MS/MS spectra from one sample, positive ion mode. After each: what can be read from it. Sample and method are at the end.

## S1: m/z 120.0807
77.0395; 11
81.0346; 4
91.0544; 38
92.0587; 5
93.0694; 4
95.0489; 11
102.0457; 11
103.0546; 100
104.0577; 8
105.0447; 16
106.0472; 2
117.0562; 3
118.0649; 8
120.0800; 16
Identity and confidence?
The ion is C8H10N+. May be an in-source fragment. Elutes at 32 s.
Peaks:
m/z 103.0546 C8H7+ (loss of NH3)
m/z 102.0457 C8H6+•
m/z 91.0544 C7H7+ (loss of CH3N)

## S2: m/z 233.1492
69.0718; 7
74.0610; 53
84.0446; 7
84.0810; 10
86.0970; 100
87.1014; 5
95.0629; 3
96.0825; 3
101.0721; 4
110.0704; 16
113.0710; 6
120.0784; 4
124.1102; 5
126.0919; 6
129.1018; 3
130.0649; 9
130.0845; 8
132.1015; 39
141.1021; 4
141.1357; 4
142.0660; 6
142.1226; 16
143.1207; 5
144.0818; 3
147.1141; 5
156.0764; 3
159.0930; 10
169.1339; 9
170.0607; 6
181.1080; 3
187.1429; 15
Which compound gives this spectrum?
Likely formula C10H20N2O4 ([M+H]+, ion C10H21N2O4+). Elutes at 35 s.
Peaks:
m/z 187.1429 C9H19N2O2+ (loss of CH2O2)
m/z 169.1339 C9H17N2O+ (loss of CH2O2 + H2O)
m/z 142.1226 C8H16NO+ (loss of C2H5NO3)
m/z 141.1021 C7H13N2O+ (loss of C3H8O3)
m/z 132.1015 C6H14NO2+
m/z 130.0649 C9H8N+
m/z 126.0919 C7H12NO+
m/z 113.0710 C5H9N2O+
m/z 86.0970 C5H12N+
m/z 84.0810 C5H10N+
m/z 84.0446 C4H6NO+
Chance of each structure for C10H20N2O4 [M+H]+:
Thr-Ile, CCC(C)C(NC(=O)C(N)C(C)O)C(=O)O (0.18)
Threonylleucine, CC(C)CC(NC(=O)C(N)C(C)O)C(=O)O (0.06)
something else (0.76)

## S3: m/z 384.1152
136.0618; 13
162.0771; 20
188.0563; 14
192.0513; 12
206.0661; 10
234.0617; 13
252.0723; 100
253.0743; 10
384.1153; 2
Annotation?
S-N6-succinyladenosine, C14H17N5O8, [M+H]+, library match (level 2). SMILES O=C(O)CC(Nc1ncnc2c1ncn2C1OC(CO)C(O)C1O)C(=O)O. Elutes at 40 s.
Peaks:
m/z 384.1153 C14H18N5O8+ precursor
m/z 252.0723 C9H10N5O4+ (*n1cnc2c(NC(CC(=O)O)C(=O)O)ncnc21)
m/z 234.0617 C9H8N5O3+
m/z 192.0513 C7H6N5O2+
m/z 188.0563 C8H6N5O+
m/z 162.0771 C7H8N5+
m/z 136.0618 C5H6N5+ protonated adenine

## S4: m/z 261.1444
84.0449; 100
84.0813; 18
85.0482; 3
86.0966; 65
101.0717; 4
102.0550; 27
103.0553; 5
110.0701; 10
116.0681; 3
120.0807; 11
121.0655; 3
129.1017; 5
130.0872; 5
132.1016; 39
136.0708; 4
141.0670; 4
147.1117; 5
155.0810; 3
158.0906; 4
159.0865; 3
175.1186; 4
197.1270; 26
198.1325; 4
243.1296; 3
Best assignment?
Likely formula C11H20N2O5 ([M+H]+, ion C11H21N2O5+). Elutes at 45 s.
Peaks:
m/z 147.1117 C6H15N2O2+
m/z 132.1016 C6H14NO2+
m/z 129.1017 C6H13N2O+
m/z 102.0550 C4H8NO2+
m/z 101.0717 C4H9N2O+
m/z 86.0966 C5H12N+
m/z 84.0813 C5H10N+
m/z 84.0449 C4H6NO+
Chance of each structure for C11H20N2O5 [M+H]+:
Glu-Leu, CC(C)CC(NC(=O)C(N)CCC(=O)O)C(=O)O (0.50)
glutamylisoleucine, CCC(C)C(NC(=O)C(N)CCC(=O)O)C(=O)O (0.04)
something else (0.46)

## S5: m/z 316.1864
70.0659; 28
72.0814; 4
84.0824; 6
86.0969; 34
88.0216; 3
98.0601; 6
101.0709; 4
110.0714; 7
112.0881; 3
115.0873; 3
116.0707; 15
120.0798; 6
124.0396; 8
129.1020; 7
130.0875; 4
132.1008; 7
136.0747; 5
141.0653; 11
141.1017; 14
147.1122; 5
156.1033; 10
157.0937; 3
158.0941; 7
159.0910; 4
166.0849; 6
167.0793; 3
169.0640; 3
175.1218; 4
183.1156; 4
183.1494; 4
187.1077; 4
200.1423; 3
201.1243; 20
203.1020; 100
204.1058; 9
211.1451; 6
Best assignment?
Likely formula C14H25N3O5 ([M+H]+, ion C14H26N3O5+). Elutes at 45 s.
Peaks:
m/z 203.1020 C8H15N2O4+
m/z 175.1218 C11H15N2+
m/z 147.1122 C6H15N2O2+
m/z 141.1017 C7H13N2O+
m/z 141.0653 C6H9N2O2+
m/z 136.0747 C8H10NO+
m/z 132.1008 C6H14NO2+
m/z 129.1020 C6H13N2O+
m/z 124.0396 C6H6NO2+
m/z 116.0707 C5H10NO2+
m/z 110.0714 C5H8N3+
m/z 98.0601 C5H8NO+
m/z 86.0969 C5H12N+
m/z 70.0659 C4H8N+

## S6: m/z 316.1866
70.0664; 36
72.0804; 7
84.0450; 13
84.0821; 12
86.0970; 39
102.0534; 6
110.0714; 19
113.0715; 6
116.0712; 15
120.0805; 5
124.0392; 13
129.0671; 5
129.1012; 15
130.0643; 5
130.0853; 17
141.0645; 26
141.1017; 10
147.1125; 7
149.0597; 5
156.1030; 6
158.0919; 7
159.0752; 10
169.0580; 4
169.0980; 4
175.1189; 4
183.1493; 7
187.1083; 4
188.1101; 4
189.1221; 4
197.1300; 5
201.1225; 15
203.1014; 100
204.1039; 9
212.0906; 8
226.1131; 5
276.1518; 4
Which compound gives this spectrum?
Likely formula C14H25N3O5 ([M+H]+, ion C14H26N3O5+). Elutes at 46 s.
Peaks:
m/z 212.0906 C10H14NO4+
m/z 203.1014 C8H15N2O4+
m/z 201.1225 C9H17N2O3+
m/z 189.1221 C8H17N2O3+
m/z 187.1083 C8H15N2O3+
m/z 183.1493 C10H19N2O+
m/z 159.0752 C6H11N2O3+
m/z 158.0919 C6H12N3O2+
m/z 149.0597 C9H9O2+
m/z 147.1125 C6H15N2O2+
m/z 141.1017 C7H13N2O+
m/z 130.0853 C6H12NO2+
m/z 130.0643 C9H8N+
m/z 129.1012 C6H13N2O+
m/z 124.0392 C6H6NO2+
m/z 116.0712 C5H10NO2+
m/z 113.0715 C5H9N2O+
m/z 110.0714 C5H8N3+
m/z 86.0970 C5H12N+
m/z 84.0450 C4H6NO+
m/z 72.0804 C4H10N+
Chance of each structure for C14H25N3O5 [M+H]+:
Leu-Pro-Ser, CC(C)CC(N)C(=O)N1CCCC1C(=O)NC(CO)C(=O)O (0.10)
Ile-Pro-Ser, CCC(C)C(N)C(=O)N1CCCC1C(=O)NC(CO)C(=O)O (0.08)
Leu-Ser-Pro, CC(C)CC(N)C(=O)NC(CO)C(=O)N1CCCC1C(=O)O (0.04)
something else (0.78)

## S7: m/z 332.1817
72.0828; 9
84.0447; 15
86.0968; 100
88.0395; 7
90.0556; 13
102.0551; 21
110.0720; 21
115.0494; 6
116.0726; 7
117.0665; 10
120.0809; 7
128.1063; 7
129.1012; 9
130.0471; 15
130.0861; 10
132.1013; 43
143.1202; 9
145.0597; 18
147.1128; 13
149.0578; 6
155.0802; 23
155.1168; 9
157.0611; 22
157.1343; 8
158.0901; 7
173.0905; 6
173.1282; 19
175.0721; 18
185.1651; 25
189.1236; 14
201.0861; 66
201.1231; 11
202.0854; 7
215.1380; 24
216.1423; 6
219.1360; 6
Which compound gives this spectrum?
Likely formula C14H25N3O6 ([M+H]+, ion C14H26N3O6+). Elutes at 47 s.
Peaks:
m/z 215.1380 C10H19N2O3+
m/z 202.0854 C12H12NO2+
m/z 201.1231 C9H17N2O3+
m/z 201.0861 C8H13N2O4+
m/z 189.1236 C8H17N2O3+
m/z 185.1651 C10H21N2O+
m/z 173.1282 C8H17N2O2+
m/z 157.0611 C6H9N2O3+
m/z 155.1168 C8H15N2O+
m/z 155.0802 C7H11N2O2+
m/z 147.1128 C6H15N2O2+
m/z 145.0597 C5H9N2O3+
m/z 132.1013 C6H14NO2+
m/z 130.0861 C6H12NO2+
m/z 129.1012 C6H13N2O+
m/z 128.1063 C7H14NO+
m/z 117.0665 C4H9N2O2+
m/z 115.0494 C4H7N2O2+
m/z 110.0720 C5H8N3+
m/z 102.0551 C4H8NO2+
m/z 90.0556 C3H8NO2+
m/z 88.0395 C3H6NO2+
m/z 86.0968 C5H12N+
m/z 84.0447 C4H6NO+

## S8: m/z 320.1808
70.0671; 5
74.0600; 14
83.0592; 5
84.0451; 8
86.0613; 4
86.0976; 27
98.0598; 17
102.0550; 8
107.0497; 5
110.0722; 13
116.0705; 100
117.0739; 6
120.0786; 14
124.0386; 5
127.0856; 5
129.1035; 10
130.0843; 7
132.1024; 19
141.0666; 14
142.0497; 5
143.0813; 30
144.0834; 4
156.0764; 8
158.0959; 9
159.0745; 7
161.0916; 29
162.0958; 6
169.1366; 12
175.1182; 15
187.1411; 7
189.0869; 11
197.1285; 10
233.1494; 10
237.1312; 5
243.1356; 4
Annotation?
Likely formula C13H25N3O6 ([M+H]+, ion C13H26N3O6+). Elutes at 51 s.
Peaks:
m/z 233.1494 C10H21N2O4+ (loss of C3H5NO2)
m/z 197.1285 C10H17N2O2+
m/z 189.0869 C7H13N2O4+
m/z 161.0916 C6H13N2O3+
m/z 158.0959 C11H12N+
m/z 156.0764 C6H10N3O2+
m/z 143.0813 C6H11N2O2+
m/z 142.0497 C6H8NO3+
m/z 132.1024 C6H14NO2+
m/z 127.0856 C6H11N2O+
m/z 124.0386 C6H6NO2+
m/z 116.0705 C5H10NO2+
m/z 107.0497 C7H7O+
m/z 102.0550 C4H8NO2+
m/z 98.0598 C5H8NO+
m/z 84.0451 C4H6NO+
m/z 83.0592 C4H7N2+
m/z 74.0600 C3H8NO+
Chance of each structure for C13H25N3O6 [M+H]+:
Ser-Thr-Ile, CCC(C)C(NC(=O)C(NC(=O)C(N)CO)C(C)O)C(=O)O (0.08)
Ser-Thr-Leu, CC(C)CC(NC(=O)C(NC(=O)C(N)CO)C(C)O)C(=O)O (0.03)
something else (0.89)

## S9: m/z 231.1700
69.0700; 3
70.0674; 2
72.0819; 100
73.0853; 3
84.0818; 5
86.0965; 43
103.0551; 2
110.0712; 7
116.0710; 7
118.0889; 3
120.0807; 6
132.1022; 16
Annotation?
C11H22N2O3, seen as [M+H]+. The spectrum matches ValylIsoleucine, CCC(C)C(NC(=O)C(N)C(C)C)C(=O)O (MSI level 2). Stereochemistry is not determined. Elutes at 56 s.
Peaks:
m/z 132.1022 C6H14NO2+ (loss of C5H9NO)
m/z 116.0710 C5H10NO2+
m/z 86.0965 C5H12N+

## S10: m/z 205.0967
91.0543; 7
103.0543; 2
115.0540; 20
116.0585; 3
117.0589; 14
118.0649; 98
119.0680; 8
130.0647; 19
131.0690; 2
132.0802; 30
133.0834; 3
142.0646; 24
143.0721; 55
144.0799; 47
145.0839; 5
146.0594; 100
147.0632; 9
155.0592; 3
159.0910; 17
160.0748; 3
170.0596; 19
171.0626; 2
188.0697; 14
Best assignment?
Level 2: Tryptophan | C11H12N2O2 | [M+H]+ | NC(Cc1c[nH]c2ccccc12)C(=O)O. Elutes at 56 s.
Peaks:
m/z 188.0697 C11H10NO2+ (loss of NH3)
m/z 170.0596 C11H8NO+ (loss of H2O + NH3)
m/z 159.0910 C10H11N2+ tryptophan immonium
m/z 146.0594 C9H8NO+ (loss of C2H5NO)
m/z 144.0799 C10H10N+ (loss of CH3NO2)
m/z 143.0721 C10H9N+•
m/z 142.0646 C10H8N+ (loss of CH5NO2)
m/z 132.0802 C9H10N+ (*Cc1c[nH]c2ccccc12)
m/z 130.0647 C9H8N+ indolylmethyl (quinolinium)
m/z 118.0649 C8H8N+ (*c1c[nH]c2ccccc12)
m/z 115.0540 C9H7+ (loss of C2H6N2O2)
m/z 91.0543 C7H7+

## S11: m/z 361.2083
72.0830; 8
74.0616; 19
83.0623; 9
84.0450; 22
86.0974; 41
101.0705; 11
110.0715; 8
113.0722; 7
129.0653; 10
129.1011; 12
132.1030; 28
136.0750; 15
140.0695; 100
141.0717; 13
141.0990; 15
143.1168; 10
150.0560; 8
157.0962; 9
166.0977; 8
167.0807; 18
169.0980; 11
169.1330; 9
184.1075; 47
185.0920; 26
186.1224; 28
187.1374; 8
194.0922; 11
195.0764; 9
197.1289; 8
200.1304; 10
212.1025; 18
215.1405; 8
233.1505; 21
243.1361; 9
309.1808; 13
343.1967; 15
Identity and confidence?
Likely formula C15H28N4O6 ([M+H]+, ion C15H29N4O6+). Elutes at 59 s.
Peaks:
m/z 343.1967 C15H27N4O5+ (loss of H2O)
m/z 212.1025 C9H14N3O3+
m/z 200.1304 C13H16N2+•
m/z 197.1289 C10H17N2O2+
m/z 195.0764 C9H11N2O3+
m/z 194.0922 C9H12N3O2+
m/z 186.1224 C8H16N3O2+
m/z 185.0920 C8H13N2O3+
m/z 184.1075 C8H14N3O2+
m/z 169.1330 C9H17N2O+
m/z 167.0807 C8H11N2O2+
m/z 166.0977 C8H12N3O+
m/z 157.0962 C7H13N2O2+
m/z 143.1168 C7H15N2O+
m/z 140.0695 C7H10NO2+
m/z 136.0750 C8H10NO+
m/z 129.1011 C6H13N2O+
m/z 129.0653 C5H9N2O2+
m/z 110.0715 C5H8N3+
m/z 101.0705 C4H9N2O+
m/z 84.0450 C4H6NO+
Chance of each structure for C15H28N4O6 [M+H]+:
Gln-Thr-Ile, CCC(C)C(NC(=O)C(NC(=O)C(N)CCC(N)=O)C(C)O)C(=O)O (0.05)
Gln-Thr-Leu, CC(C)CC(NC(=O)C(NC(=O)C(N)CCC(N)=O)C(C)O)C(=O)O (0.05)
something else (0.90)

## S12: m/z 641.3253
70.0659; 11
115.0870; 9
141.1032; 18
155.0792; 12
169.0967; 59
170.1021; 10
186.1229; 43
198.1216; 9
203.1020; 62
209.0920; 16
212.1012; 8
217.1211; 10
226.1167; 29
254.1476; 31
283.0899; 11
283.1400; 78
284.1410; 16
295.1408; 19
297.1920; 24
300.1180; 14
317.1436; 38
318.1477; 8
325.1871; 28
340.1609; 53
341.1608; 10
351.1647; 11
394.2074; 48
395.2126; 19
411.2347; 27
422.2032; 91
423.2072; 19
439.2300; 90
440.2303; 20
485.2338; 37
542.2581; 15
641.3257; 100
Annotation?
Likely formula C27H44N8O10 ([M+H]+, ion C27H45N8O10+). Elutes at 63 s.
Peaks:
m/z 641.3257 C27H45N8O10+ precursor
m/z 485.2338 C20H33N6O8+
m/z 341.1608 C18H21N4O3+
m/z 300.1180 C12H18N3O6+
m/z 297.1920 C14H25N4O3+
m/z 283.0899 C8H11N8O4+
m/z 226.1167 C8H14N6O2+•
m/z 217.1211 C14H17O2+
m/z 209.0920 C10H13N2O3+
m/z 203.1020 C8H15N2O4+
m/z 198.1216 C7H14N6O+•
m/z 186.1229 C8H16N3O2+
m/z 169.0967 C8H13N2O2+
m/z 115.0870 C5H11N2O+
m/z 70.0659 C4H8N+

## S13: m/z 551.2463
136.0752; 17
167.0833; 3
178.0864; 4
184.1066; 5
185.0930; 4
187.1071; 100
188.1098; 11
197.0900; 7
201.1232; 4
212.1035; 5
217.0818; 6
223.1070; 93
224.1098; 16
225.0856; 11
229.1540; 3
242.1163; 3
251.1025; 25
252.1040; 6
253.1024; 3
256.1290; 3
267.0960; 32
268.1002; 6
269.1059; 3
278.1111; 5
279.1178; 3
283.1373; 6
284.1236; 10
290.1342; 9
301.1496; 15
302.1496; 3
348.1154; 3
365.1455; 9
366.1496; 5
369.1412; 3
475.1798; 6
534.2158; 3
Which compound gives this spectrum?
Likely formula C24H34N6O9 ([M+H]+, ion C24H35N6O9+). Elutes at 64 s.
Peaks:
m/z 475.1798 C22H27N4O8+ (loss of C2H8N2O)
m/z 366.1496 C13H24N3O9+
m/z 365.1455 C16H21N4O6+
m/z 290.1342 C11H20N3O6+
m/z 284.1236 C12H18N3O5+
m/z 283.1373 C11H23O8+
m/z 223.1070 C11H15N2O3+
m/z 217.0818 C8H13N2O5+
m/z 212.1035 C9H14N3O3+
m/z 187.1071 C8H15N2O3+
m/z 178.0864 C10H12NO2+
m/z 136.0752 C8H10NO+
Chance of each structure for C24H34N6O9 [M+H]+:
CC(NC(=O)C1CCCN1C(=O)C(CC(N)=O)NC(=O)C(Cc1ccc(O)cc1)NC(=O)C(N)CO)C(=O)O (in silico) (0.22)
something else (0.78)

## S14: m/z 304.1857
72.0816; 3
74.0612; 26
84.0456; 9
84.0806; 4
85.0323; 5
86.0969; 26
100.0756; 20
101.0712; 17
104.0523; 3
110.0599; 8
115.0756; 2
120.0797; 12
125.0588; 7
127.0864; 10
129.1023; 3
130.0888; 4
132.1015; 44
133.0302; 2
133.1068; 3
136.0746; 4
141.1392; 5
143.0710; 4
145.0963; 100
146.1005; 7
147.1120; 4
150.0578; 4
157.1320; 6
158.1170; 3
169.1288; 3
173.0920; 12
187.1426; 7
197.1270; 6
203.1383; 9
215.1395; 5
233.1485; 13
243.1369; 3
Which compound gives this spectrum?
Likely formula C13H25N3O5 ([M+H]+, ion C13H26N3O5+). Elutes at 67 s.
Peaks:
m/z 233.1485 C10H21N2O4+ (loss of C3H5NO)
m/z 215.1395 C10H19N2O3+ (loss of C3H7NO2)
m/z 203.1383 C9H19N2O3+
m/z 173.0920 C7H13N2O3+
m/z 145.0963 C6H13N2O2+
m/z 143.0710 C7H11O3+
m/z 141.1392 C8H17N2+
m/z 136.0746 C8H10NO+
m/z 132.1015 C6H14NO2+
m/z 127.0864 C6H11N2O+
m/z 125.0588 C7H9O2+
m/z 110.0599 C6H8NO+
m/z 101.0712 C4H9N2O+
m/z 100.0756 C5H10NO+
m/z 86.0969 C5H12N+
m/z 84.0806 C5H10N+
Chance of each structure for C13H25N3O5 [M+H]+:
Thr-Ala-Leu, CC(C)CC(NC(=O)C(C)NC(=O)C(N)C(C)O)C(=O)O (0.10)
Thr-Ala-Ile, CCC(C)C(NC(=O)C(C)NC(=O)C(N)C(C)O)C(=O)O (0.10)
something else (0.80)

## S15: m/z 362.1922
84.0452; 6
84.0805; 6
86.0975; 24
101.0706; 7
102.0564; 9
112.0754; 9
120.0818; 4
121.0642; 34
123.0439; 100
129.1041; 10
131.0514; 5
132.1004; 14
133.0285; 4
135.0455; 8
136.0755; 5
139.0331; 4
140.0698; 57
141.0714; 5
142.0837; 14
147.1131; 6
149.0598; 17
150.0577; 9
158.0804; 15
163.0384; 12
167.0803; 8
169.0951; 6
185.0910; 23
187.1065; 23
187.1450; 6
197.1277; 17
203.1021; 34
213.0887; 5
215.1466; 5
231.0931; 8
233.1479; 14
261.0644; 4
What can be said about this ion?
Likely formula C15H27N3O7 ([M+H]+, ion C15H28N3O7+). Elutes at 70 s.
Peaks:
m/z 203.1021 C8H15N2O4+
m/z 197.1277 C10H17N2O2+
m/z 187.1065 C8H15N2O3+
m/z 185.0910 C8H13N2O3+
m/z 167.0803 C8H11N2O2+
m/z 163.0384 C9H7O3+
m/z 158.0804 C7H12NO3+
m/z 149.0598 C9H9O2+
m/z 147.1131 C6H15N2O2+
m/z 140.0698 C7H10NO2+
m/z 136.0755 C8H10NO+
m/z 133.0285 C8H5O2+
m/z 123.0439 C7H7O2+
m/z 121.0642 C8H9O+
m/z 112.0754 C6H10NO+
m/z 101.0706 C4H9N2O+
m/z 84.0805 C5H10N+
m/z 84.0452 C4H6NO+

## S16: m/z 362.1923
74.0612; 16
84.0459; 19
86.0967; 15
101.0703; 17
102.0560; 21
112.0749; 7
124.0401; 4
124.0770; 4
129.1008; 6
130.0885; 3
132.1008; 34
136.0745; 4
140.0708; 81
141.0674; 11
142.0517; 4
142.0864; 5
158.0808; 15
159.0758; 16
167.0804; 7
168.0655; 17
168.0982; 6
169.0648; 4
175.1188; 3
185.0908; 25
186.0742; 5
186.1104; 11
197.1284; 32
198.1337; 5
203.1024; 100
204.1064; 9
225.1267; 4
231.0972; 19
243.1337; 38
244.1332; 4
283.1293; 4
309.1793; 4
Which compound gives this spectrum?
Likely formula C15H27N3O7 ([M+H]+, ion C15H28N3O7+). Elutes at 77 s.
Peaks:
m/z 283.1293 C13H19N2O5+ (loss of C2H9NO2)
m/z 243.1337 C11H19N2O4+
m/z 231.0972 C9H15N2O5+
m/z 203.1024 C8H15N2O4+
m/z 197.1284 C10H17N2O2+
m/z 185.0908 C8H13N2O3+
m/z 168.0982 C4H14N3O4+
m/z 168.0655 C8H10NO3+
m/z 167.0804 C8H11N2O2+
m/z 159.0758 C6H11N2O3+
m/z 158.0808 C7H12NO3+
m/z 142.0864 C7H12NO2+
m/z 140.0708 C7H10NO2+
m/z 132.1008 C6H14NO2+
m/z 112.0749 C6H10NO+
m/z 101.0703 C4H9N2O+
m/z 86.0967 C5H12N+
Chance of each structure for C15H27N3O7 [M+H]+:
Thr-Glu-Leu, CC(C)CC(NC(=O)C(CCC(=O)O)NC(=O)C(N)C(C)O)C(=O)O (0.16)
Thr-Glu-Ile, CCC(C)C(NC(=O)C(CCC(=O)O)NC(=O)C(N)C(C)O)C(=O)O (0.14)
something else (0.70)

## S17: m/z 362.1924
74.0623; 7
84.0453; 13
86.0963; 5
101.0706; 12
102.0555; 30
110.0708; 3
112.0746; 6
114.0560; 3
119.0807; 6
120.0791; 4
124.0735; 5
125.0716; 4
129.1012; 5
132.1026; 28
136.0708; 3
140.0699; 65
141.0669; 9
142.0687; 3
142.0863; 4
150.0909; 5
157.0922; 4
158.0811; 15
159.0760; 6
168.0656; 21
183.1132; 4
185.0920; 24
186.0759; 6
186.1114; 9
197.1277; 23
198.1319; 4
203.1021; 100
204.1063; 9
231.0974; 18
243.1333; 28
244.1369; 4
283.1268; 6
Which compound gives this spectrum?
Likely formula C15H27N3O7 ([M+H]+, ion C15H28N3O7+). Elutes at 79 s.
Peaks:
m/z 243.1333 C11H19N2O4+
m/z 231.0974 C9H15N2O5+
m/z 203.1021 C8H15N2O4+
m/z 197.1277 C10H17N2O2+
m/z 186.1114 C9H16NO3+
m/z 186.0759 C8H12NO4+
m/z 185.0920 C8H13N2O3+
m/z 168.0656 C8H10NO3+
m/z 159.0760 C6H11N2O3+
m/z 158.0811 C7H12NO3+
m/z 150.0909 C9H12NO+
m/z 142.0863 C7H12NO2+
m/z 140.0699 C7H10NO2+
m/z 132.1026 C6H14NO2+
m/z 129.1012 C6H13N2O+
m/z 119.0807 C4H11N2O2+
m/z 112.0746 C6H10NO+
m/z 102.0555 C4H8NO2+
m/z 101.0706 C4H9N2O+
m/z 86.0963 C5H12N+
Chance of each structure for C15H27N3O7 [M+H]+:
Thr-Glu-Leu, CC(C)CC(NC(=O)C(CCC(=O)O)NC(=O)C(N)C(C)O)C(=O)O (0.16)
Thr-Glu-Ile, CCC(C)C(NC(=O)C(CCC(=O)O)NC(=O)C(N)C(C)O)C(=O)O (0.14)
something else (0.70)

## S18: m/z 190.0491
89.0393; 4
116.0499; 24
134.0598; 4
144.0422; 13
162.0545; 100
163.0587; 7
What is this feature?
Putatively Kynurenic acid (C10H7NO3, [M+H]+): O=C(O)c1cc(=O)c2ccccc2[nH]1. Elutes at 84 s.
Peaks:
m/z 162.0545 C9H8NO2+ (loss of CO)
m/z 134.0598 C8H8NO+ (loss of C2O2)
m/z 116.0499 C8H6N+ (loss of C2H2O3)
m/z 89.0393 C7H5+

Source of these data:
Source: Mus musculus
Mass spectrometer: impact
Sample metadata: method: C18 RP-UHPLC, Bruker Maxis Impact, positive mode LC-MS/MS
Keywords: GNPS, Metabolomics, mus musculus
